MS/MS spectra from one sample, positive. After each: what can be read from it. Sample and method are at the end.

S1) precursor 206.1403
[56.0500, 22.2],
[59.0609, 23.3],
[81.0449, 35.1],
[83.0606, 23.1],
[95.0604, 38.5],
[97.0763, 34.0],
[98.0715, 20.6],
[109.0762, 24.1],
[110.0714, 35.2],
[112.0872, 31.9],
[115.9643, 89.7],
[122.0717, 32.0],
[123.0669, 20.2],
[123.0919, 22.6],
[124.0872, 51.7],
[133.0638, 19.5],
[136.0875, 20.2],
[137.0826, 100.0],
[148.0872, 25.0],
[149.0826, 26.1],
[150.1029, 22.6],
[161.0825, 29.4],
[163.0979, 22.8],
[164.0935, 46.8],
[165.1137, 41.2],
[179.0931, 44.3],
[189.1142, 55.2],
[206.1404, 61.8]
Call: The ion is C10H16N5+. Another ion of the same compound would help confirm this. Confidence 0.95. Elutes at 8.1 min.

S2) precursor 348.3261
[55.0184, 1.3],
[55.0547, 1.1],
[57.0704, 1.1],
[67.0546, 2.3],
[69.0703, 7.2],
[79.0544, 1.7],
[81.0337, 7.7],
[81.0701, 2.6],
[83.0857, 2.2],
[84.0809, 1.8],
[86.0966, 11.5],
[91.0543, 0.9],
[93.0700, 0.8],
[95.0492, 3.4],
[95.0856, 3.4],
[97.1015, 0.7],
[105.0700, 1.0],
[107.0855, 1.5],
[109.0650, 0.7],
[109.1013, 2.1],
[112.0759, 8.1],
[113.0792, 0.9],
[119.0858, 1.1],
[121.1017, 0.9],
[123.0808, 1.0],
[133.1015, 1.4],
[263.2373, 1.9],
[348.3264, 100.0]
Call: The ion is C23H42NO+. Likely class: Piperidines. Confidence 1.00. Elutes at 7.7 min.

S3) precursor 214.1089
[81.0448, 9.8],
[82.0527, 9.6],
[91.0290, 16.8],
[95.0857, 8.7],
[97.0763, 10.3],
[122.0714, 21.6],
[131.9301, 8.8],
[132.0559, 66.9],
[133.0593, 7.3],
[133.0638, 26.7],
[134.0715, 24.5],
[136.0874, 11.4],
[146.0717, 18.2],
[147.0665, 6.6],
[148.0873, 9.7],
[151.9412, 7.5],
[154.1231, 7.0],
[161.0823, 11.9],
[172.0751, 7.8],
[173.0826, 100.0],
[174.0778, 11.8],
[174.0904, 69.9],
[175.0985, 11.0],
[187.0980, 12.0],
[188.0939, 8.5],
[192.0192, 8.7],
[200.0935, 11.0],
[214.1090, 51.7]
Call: The ion is C11H12N5+. Confidence 0.96. Elutes at 8.0 min.

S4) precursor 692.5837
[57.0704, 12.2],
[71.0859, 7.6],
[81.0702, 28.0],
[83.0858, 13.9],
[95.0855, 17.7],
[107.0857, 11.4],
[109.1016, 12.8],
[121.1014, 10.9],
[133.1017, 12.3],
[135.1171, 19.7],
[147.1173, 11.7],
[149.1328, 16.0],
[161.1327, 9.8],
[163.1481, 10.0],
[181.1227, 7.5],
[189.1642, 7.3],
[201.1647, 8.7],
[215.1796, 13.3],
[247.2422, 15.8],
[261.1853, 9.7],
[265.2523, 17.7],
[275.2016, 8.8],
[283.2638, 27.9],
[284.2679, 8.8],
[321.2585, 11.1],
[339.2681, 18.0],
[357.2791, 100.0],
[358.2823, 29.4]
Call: Ion C42H78NO6+, likely [M+NH4]+ of C42H74O6; structure open. Confidence 0.77. Elutes at 8.1 min.
Chance of each structure for C42H74O6 [M+NH4]+: 5% CCCCCCC(O)CCCCCCCCCCC(=O)OC1CCC2(C)C(C1)CC(O)C1C2CCC2(C)C(C(C)CCC(=O)O)CCC12 (in silico); 5% CCCCCCC(O)CCCCCCCCCCC(=O)OC1CCC2(C)C(CCC3C2CC(O)C2(C)C(C(C)CCC(=O)O)CCC32)C1 (in silico); 90% not listed

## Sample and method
Sample origin: Homo sapiens
Acquired on: Q Exactive
Study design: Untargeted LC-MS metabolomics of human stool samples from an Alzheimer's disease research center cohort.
Material: stool
Study: U19 Stanford ADRC Samples
MassIVE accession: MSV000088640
